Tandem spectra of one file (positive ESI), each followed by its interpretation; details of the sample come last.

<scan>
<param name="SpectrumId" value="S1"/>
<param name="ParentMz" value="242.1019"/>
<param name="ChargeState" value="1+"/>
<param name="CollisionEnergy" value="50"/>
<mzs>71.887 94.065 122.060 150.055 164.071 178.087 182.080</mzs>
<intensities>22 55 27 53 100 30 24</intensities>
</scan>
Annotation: Likely formula C11H15NO5 ([M+H]+, ion C11H16NO5+). Estimated probability 0.92. Observed at 0.9 min.
Assigned peaks: m/z 164.071 C9H10NO2+ loss of C2H6O3; m/z 150.055 C8H8NO2+ loss of C3H8O3; m/z 122.060 C7H8NO+; m/z 94.065 C6H8N+

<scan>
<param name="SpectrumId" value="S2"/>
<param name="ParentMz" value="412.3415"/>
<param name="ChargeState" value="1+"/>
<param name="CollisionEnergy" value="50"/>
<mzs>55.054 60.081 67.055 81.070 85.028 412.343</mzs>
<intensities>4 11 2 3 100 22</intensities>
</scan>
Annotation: Ion formula C24H46NO4+; adduct and structure open. Estimated probability 1.00. Observed at 0.9 min.
Assigned peaks: m/z 412.343 precursor; m/z 85.028 C4H5O2+; m/z 60.081 C3H10N+

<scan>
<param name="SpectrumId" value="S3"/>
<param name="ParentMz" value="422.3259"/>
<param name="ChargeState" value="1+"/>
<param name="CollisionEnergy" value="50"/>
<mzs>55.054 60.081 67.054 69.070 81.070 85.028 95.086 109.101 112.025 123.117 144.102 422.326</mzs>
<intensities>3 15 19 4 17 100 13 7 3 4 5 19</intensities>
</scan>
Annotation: Ion formula C25H44NO4+; adduct and structure open. Estimated probability 1.00. Observed at 0.9 min.
Assigned peaks: m/z 422.326 precursor; m/z 144.102 C7H14NO2+; m/z 123.117 C9H15+; m/z 109.101 C8H13+; m/z 95.086 C7H11+; m/z 85.028 C4H5O2+; m/z 81.070 C6H9+; m/z 69.070 C5H9+; m/z 67.054 C5H7+; m/z 60.081 C3H10N+

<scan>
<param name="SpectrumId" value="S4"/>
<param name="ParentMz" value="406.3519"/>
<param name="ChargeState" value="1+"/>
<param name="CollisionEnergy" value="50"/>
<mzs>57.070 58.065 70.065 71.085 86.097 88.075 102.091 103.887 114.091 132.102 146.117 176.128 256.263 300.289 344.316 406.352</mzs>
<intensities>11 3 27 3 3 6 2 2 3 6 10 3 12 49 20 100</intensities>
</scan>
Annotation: Ion formula C22H48NO5+; adduct and structure open. Class: Organonitrogen compounds. Estimated probability 0.98. Observed at 0.9 min.
Assigned peaks: m/z 406.352 precursor; m/z 344.316 C20H42NO3+ loss of C2H6O2; m/z 300.289 C18H38NO2+; m/z 256.263 C16H34NO+; m/z 176.128 C8H18NO3+; m/z 146.117 C7H16NO2+; m/z 132.102 C6H14NO2+; m/z 114.091 C6H12NO+; m/z 88.075 C4H10NO+; m/z 86.097 C5H12N+; m/z 71.085 C5H11+; m/z 70.065 C4H8N+; m/z 58.065 C3H8N+; m/z 57.070 C4H9+

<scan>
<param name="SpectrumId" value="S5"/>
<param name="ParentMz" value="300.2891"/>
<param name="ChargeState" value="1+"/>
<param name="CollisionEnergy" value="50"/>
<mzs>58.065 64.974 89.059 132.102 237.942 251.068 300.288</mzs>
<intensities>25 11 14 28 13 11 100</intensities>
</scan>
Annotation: Ion formula C18H38NO2+; adduct and structure open. Possibly formed in the source. Estimated probability 0.98. Observed at 0.9 min.
Assigned peaks: m/z 300.288 precursor; m/z 132.102 C6H14NO2+; m/z 58.065 C3H8N+

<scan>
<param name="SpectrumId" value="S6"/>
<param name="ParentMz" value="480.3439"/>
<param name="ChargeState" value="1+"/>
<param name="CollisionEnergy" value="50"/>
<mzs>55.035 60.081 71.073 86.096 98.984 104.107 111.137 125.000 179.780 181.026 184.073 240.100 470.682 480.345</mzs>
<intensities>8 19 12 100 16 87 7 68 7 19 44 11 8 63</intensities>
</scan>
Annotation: Likely formula C24H50NO6P ([M+H]+, ion C24H51NO6P+). Class: Glycerophospholipids. Estimated probability 0.94. Observed at 1.0 min.
Assigned peaks: m/z 480.345 precursor; m/z 240.100 C8H19NO5P+; m/z 184.073 C5H15NO4P+; m/z 181.026 C5H10O5P+; m/z 125.000 C2H6O4P+; m/z 104.107 C5H14NO+; m/z 98.984 H4O4P+; m/z 86.096 C5H12N+; m/z 60.081 C3H10N+

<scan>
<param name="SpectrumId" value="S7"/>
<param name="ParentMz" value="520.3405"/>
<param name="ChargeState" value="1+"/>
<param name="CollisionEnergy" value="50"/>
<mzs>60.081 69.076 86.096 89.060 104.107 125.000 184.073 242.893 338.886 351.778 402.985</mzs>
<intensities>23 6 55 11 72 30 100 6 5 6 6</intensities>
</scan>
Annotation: Fragments are those of a lysophosphatidylcholine. Mass fits LPC 18:2, C26H50NO7P, as [M+H]+. Observed at 1.0 min.
Assigned peaks: m/z 184.073 C5H15NO4P+; m/z 125.000 C2H6O4P+; m/z 104.107 C5H14NO+; m/z 86.096 C5H12N+; m/z 60.081 C3H10N+

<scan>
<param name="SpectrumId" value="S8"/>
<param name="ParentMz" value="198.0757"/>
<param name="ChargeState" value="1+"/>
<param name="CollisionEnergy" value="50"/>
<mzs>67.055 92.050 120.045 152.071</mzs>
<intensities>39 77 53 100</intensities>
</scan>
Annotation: Ion formula C9H12NO4+; adduct and structure open. Estimated probability 1.00. Observed at 1.0 min.
Assigned peaks: m/z 152.071 C8H10NO2+ loss of CH2O2; m/z 92.050 C6H6N+; m/z 67.055 C5H7+

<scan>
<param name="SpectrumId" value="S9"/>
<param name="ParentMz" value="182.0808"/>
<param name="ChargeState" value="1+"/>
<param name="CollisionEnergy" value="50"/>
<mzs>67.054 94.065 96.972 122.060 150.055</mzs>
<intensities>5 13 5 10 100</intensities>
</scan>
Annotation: Likely formula C9H11NO3 ([M+H]+, ion C9H12NO3+). Estimated probability 0.98. Observed at 1.1 min.
Structure candidates for C9H11NO3 [M+H]+, most likely first: 3-hydroxy-5-(methoxymethyl)-2-methylpyridine-4-carbaldehyde, COCc1cnc(C)c(O)c1C=O: 13%; 1-methoxy-6-methyl-1,3-dihydrofuro[3,4-c]pyridin-7-ol, COC1OCc2cnc(C)c(O)c21: 7%; something else: 80%
Assigned peaks: m/z 150.055 C8H8NO2+ loss of CH4O; m/z 122.060 C7H8NO+ loss of C2H4O2; m/z 94.065 C6H8N+ loss of C3H4O3; m/z 67.054 C5H7+

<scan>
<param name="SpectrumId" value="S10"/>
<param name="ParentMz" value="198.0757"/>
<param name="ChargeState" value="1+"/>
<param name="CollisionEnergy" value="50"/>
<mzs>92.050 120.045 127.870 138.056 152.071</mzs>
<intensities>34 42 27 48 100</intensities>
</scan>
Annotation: Likely formula C9H11NO4 ([M+H]+, ion C9H12NO4+). Estimated probability 0.95. Observed at 1.4 min.
Assigned peaks: m/z 152.071 C8H10NO2+ loss of CH2O2; m/z 120.045 C7H6NO+ loss of C2H6O3; m/z 92.050 C6H6N+

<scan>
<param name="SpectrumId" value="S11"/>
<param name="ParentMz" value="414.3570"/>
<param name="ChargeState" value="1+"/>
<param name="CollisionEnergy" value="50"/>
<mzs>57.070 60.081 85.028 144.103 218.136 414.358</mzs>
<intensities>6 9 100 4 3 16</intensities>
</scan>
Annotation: Ion formula C24H48NO4+; adduct and structure open. Class: Fatty Acyls. Estimated probability 1.00. Observed at 1.4 min.
Assigned peaks: m/z 414.358 precursor; m/z 85.028 C4H5O2+; m/z 60.081 C3H10N+; m/z 57.070 C4H9+

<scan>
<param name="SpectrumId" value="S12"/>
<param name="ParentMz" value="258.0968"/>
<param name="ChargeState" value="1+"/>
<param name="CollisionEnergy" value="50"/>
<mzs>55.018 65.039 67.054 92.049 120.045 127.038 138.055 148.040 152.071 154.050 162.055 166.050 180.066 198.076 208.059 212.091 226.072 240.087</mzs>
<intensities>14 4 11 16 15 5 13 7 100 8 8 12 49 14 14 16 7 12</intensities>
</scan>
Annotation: Likely formula C11H15NO6 ([M+H]+, ion C11H16NO6+). Class: Carboxylic acids and derivatives. Estimated probability 0.99. Observed at 1.4 min.
Structure candidates for C11H15NO6 [M+H]+, most likely first: COC(=O)CCC(C#N)(CCC(=O)O)C(=O)OC (in silico): 9%; COC(=O)C(CC(=O)O)C1N=CCCC1C(=O)O: 5%; COC(=O)C1C(C(=O)O)C2CCC1N2C(=O)OC: 3%; something else: 83%
Assigned peaks: m/z 240.087 C11H14NO5+ loss of H2O; m/z 212.091 C10H14NO4+ loss of CH2O2; m/z 208.059 C10H10NO4+ loss of CH6O2; m/z 198.076 C9H12NO4+ loss of C2H4O2; m/z 180.066 C9H10NO3+ loss of C2H6O3; m/z 166.050 C8H8NO3+ loss of C3H8O3; m/z 162.055 C9H8NO2+ loss of C2H8O4; m/z 154.050 C7H8NO3+; m/z 152.071 C8H10NO2+; m/z 148.040 C8H6NO2+; m/z 138.055 C7H8NO2+; m/z 127.038 C6H7O3+; m/z 120.045 C7H6NO+; m/z 92.049 C6H6N+; m/z 67.054 C5H7+; m/z 55.018 C3H3O+

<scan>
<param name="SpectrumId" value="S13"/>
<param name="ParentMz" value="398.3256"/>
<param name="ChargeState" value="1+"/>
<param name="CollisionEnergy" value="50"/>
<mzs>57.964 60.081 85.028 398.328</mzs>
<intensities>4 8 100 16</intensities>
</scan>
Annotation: Ion formula C23H44NO4+; adduct and structure open. Class: Fatty Acyls. Estimated probability 0.97. Observed at 1.4 min.
Assigned peaks: m/z 398.328 precursor; m/z 85.028 C4H5O2+; m/z 60.081 C3H10N+

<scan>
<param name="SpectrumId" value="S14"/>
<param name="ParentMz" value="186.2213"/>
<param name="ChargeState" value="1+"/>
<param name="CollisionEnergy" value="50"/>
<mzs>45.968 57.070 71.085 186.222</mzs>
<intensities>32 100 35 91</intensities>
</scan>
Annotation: Ion formula C12H28N+; adduct and structure open. Class: Organonitrogen compounds. Estimated probability 1.00. Observed at 1.4 min.
Assigned peaks: m/z 186.222 precursor; m/z 71.085 C5H11+; m/z 57.070 C4H9+

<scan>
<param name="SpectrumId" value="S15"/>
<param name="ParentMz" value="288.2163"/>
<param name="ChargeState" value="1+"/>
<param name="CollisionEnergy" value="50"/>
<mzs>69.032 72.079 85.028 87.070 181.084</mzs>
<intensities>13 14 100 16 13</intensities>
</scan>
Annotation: Ion formula C15H30NO4+; adduct and structure open. Class: Fatty Acyls. Estimated probability 0.96. Observed at 1.5 min.
Assigned peaks: m/z 85.028 C4H5O2+

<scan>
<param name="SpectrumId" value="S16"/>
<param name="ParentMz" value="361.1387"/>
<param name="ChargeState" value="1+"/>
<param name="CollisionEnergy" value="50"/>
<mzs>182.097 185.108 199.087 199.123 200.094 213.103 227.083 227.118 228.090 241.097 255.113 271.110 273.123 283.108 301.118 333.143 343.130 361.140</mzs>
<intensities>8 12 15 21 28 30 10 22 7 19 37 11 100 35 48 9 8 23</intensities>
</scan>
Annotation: Likely formula C18H20N2O6 ([M+H]+, ion C18H21N2O6+). Estimated probability 0.94. Observed at 1.5 min.
Structure candidates for C18H20N2O6 [M+H]+, most likely first: CC1=C(CCC(=O)O)C(=Cc2[nH]c(C=O)c(C)c2CCC(=O)O)NC1=O (in silico): 9%; Cc1c(-c2[nH]c(C=O)c(CCC(=O)O)c2C)[nH]c(C=O)c1CCC(=O)O (in silico): 3%; Cc1c(C=O)[nH]c(-c2[nH]c(C=O)c(C)c2CCC(=O)O)c1CCC(=O)O (in silico): 3%; something else: 85%
Assigned peaks: m/z 361.140 precursor; m/z 333.143 C17H21N2O5+ loss of CO; m/z 301.118 C16H17N2O4+ loss of C2H4O2; m/z 283.108 C16H15N2O3+ loss of C2H6O3; m/z 273.123 C15H17N2O3+ loss of C3H4O3; m/z 255.113 C15H15N2O2+; m/z 241.097 C14H13N2O2+; m/z 227.118 C14H15N2O+; m/z 213.103 C13H13N2O+; m/z 200.094 C12H12N2O+•; m/z 199.123 C13H15N2+; m/z 199.087 C12H11N2O+; m/z 182.097 C13H12N+

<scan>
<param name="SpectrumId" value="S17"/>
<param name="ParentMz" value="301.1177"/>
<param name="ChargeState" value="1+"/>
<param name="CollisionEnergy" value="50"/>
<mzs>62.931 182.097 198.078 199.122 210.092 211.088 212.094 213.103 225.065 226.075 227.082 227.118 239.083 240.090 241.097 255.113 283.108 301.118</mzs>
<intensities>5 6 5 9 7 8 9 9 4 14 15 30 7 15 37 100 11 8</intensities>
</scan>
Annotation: Ion formula C16H17N2O4+; adduct and structure open. Estimated probability 1.00. Observed at 1.6 min.
Assigned peaks: m/z 301.118 precursor; m/z 283.108 C16H15N2O3+ loss of H2O; m/z 255.113 C15H15N2O2+ loss of CH2O2; m/z 241.097 C14H13N2O2+ loss of C2H4O2; m/z 240.090 C14H12N2O2+•; m/z 227.118 C14H15N2O+ loss of C2H2O3; m/z 227.082 C13H11N2O2+ loss of C3H6O2; m/z 225.065 C13H9N2O2+ loss of C3H8O2; m/z 213.103 C13H13N2O+ loss of C3H4O3; m/z 210.092 C14H12NO+ loss of C2H5NO3; m/z 199.122 C13H15N2+

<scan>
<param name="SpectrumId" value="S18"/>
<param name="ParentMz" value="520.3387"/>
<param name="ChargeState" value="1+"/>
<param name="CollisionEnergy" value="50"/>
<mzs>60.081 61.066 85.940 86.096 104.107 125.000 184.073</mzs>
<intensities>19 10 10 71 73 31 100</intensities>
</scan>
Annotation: Lipid: LPC 18:2 (C26H50NO7P, [M+H]+). Observed at 1.6 min.
Assigned peaks: m/z 184.073 C5H15NO4P+; m/z 125.000 C2H6O4P+; m/z 104.107 C5H14NO+; m/z 86.096 C5H12N+; m/z 60.081 C3H10N+

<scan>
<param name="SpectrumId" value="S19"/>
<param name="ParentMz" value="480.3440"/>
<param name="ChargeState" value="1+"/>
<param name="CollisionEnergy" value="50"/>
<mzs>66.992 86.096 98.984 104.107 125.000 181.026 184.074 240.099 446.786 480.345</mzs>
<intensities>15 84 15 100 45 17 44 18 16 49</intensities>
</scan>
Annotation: Likely formula C24H50NO6P ([M+H]+, ion C24H51NO6P+). Class: Glycerophospholipids. Estimated probability 0.96. Observed at 1.6 min.
Assigned peaks: m/z 480.345 precursor; m/z 240.099 C8H19NO5P+; m/z 184.074 C5H15NO4P+; m/z 181.026 C5H10O5P+; m/z 125.000 C2H6O4P+; m/z 104.107 C5H14NO+; m/z 98.984 H4O4P+; m/z 86.096 C5H12N+

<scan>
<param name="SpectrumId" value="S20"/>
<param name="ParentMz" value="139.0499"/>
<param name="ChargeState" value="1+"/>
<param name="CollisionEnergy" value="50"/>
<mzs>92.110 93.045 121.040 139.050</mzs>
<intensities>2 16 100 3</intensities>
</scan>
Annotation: Likely formula C6H6N2O2 ([M+H]+, ion C6H7N2O2+). Estimated probability 0.92. Observed at 1.6 min.
Structure candidates for C6H6N2O2 [M+H]+, most likely first: Urocanic acid, O=C(O)C=Cc1cnc[nH]1: 43%; 2-aminonicotinic acid, Nc1ncccc1C(=O)O: 5%; Nicoxamat, O=C(NO)c1cccnc1: 3%; something else: 49%
Assigned peaks: m/z 139.050 precursor; m/z 121.040 C6H5N2O+ loss of H2O; m/z 93.045 C5H5N2+ loss of CH2O2

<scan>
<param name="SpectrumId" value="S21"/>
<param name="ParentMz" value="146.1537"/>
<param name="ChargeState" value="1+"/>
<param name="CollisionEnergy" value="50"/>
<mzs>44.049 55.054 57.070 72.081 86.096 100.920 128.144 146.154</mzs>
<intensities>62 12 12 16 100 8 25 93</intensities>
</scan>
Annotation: Likely formula C8H19NO ([M+H]+, ion C8H20NO+). Class: Organonitrogen compounds. Estimated probability 0.99. Observed at 1.6 min.
Structure candidates for C8H19NO [M+H]+, most likely first: N,N-dibutylhydroxylamine, CCCCN(O)CCCC: 7%; 4-(butylamino)butan-2-ol, CCCCNCCC(C)O: 6%; something else: 87%
Assigned peaks: m/z 146.154 precursor; m/z 128.144 C8H18N+ loss of H2O; m/z 86.096 C5H12N+ loss of C3H8O; m/z 72.081 C4H10N+ loss of C4H10O; m/z 57.070 C4H9+ loss of C4H11NO; m/z 55.054 C4H7+ loss of C4H13NO; m/z 44.049 C2H6N+

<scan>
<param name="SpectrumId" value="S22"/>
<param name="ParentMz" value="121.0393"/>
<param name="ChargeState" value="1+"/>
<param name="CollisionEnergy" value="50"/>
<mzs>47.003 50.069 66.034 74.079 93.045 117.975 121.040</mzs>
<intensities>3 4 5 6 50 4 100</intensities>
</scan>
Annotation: Ion formula C6H5N2O+; adduct and structure open. Estimated probability 1.00. Observed at 1.7 min.
Assigned peaks: m/z 121.040 precursor; m/z 93.045 C5H5N2+ loss of CO; m/z 66.034 C4H4N+ loss of C2HNO

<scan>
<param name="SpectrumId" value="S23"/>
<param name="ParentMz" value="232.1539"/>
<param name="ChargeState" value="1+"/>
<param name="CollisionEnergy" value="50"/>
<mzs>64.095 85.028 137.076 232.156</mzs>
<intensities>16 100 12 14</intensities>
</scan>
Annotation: Ion formula C11H22NO4+; adduct and structure open. Estimated probability 0.96. Observed at 1.7 min.
Assigned peaks: m/z 232.156 precursor; m/z 85.028 C4H5O2+

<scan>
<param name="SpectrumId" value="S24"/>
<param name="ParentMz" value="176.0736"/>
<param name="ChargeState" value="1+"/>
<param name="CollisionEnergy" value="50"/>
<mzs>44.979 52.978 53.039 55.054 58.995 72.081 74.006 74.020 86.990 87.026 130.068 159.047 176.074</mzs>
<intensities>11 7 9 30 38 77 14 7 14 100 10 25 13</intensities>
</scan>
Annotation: Likely formula C7H13NO2S ([M+H]+, ion C7H14NO2S+). Estimated probability 0.97. Observed at 2.0 min.
Structure candidates for C7H13NO2S [M+H]+, most likely first: 2-propyl-1,3-thiazolidine-4-carboxylic acid, CCCC1NC(C(=O)O)CS1: 14%; 2-propan-2-yl-1,3-thiazolidine-4-carboxylic acid, CC(C)C1NC(C(=O)O)CS1: 8%; something else: 78%
Assigned peaks: m/z 176.074 precursor; m/z 159.047 C7H11O2S+ loss of NH3; m/z 130.068 C6H12NS+ loss of CH2O2; m/z 87.026 C4H7S+ loss of C3H7NO2; m/z 86.990 C3H3OS+ loss of C4H11NO; m/z 74.006 C2H4NS+; m/z 72.081 C4H10N+; m/z 58.995 C2H3S+; m/z 55.054 C4H7+; m/z 53.039 C4H5+; m/z 44.979 CHS+

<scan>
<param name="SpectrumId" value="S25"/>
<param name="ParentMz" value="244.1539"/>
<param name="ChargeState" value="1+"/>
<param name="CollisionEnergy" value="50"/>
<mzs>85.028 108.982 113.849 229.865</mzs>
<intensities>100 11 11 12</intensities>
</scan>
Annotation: Ion formula C12H22NO4+; adduct and structure open. Estimated probability 0.97. Observed at 2.1 min.
Assigned peaks: m/z 85.028 C4H5O2+

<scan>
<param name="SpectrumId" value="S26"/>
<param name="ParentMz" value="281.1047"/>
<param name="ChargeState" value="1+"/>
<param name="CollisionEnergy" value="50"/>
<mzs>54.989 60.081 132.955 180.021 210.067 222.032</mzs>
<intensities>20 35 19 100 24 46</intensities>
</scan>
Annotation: Ion formula C14H18ClN2O2+; adduct and structure open. Estimated probability 1.00. Observed at 2.3 min.
Assigned peaks: m/z 222.032 C11H9ClNO2+ loss of C3H9N; m/z 180.021 C9H7ClNO+; m/z 60.081 C3H10N+

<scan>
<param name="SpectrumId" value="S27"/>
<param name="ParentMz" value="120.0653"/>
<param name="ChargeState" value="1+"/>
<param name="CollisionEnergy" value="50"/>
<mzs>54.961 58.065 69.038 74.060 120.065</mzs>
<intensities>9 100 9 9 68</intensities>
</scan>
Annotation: Likely formula C4H9NO3 ([M+H]+, ion C4H10NO3+). Class: Carboxylic acids and derivatives. Estimated probability 0.92. Observed at 2.3 min.
Structure candidates for C4H9NO3 [M+H]+, most likely first: ethyl 2-amino-2-hydroxyacetate, CCOC(=O)C(N)O: 26%; threonine, CC(O)C(N)C(=O)O: 7%; something else: 67%
Assigned peaks: m/z 120.065 precursor; m/z 74.060 C3H8NO+ loss of CH2O2; m/z 58.065 C3H8N+ loss of CH2O3

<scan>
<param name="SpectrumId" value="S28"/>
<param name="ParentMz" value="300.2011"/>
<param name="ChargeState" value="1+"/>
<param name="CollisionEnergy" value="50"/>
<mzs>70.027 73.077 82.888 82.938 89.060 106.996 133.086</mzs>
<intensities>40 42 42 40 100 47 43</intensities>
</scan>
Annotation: Ion formula C12H30NO7+; adduct and structure open. Another ion of the same compound would help confirm this. Estimated probability 0.92. Observed at 2.3 min.
Assigned peaks: m/z 133.086 C6H13O3+; m/z 106.996 C2H3O5+; m/z 89.060 C4H9O2+

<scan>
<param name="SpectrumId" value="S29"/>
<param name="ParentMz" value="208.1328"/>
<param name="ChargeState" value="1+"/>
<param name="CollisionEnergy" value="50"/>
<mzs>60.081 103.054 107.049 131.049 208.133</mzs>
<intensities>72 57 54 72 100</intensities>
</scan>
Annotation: Ion formula C12H18NO2+; adduct and structure open. Estimated probability 1.00. Observed at 2.5 min.
Assigned peaks: m/z 208.133 precursor; m/z 131.049 C9H7O+ loss of C3H11NO; m/z 107.049 C7H7O+; m/z 103.054 C8H7+; m/z 60.081 C3H10N+

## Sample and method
Source: Homo sapiens (uninfected)
Acquired on: Thermo Orbitrap Exploris 240
Time: 8 h
Health: uninfected
Material: red blood cells
Dose: 41 µM
Sample: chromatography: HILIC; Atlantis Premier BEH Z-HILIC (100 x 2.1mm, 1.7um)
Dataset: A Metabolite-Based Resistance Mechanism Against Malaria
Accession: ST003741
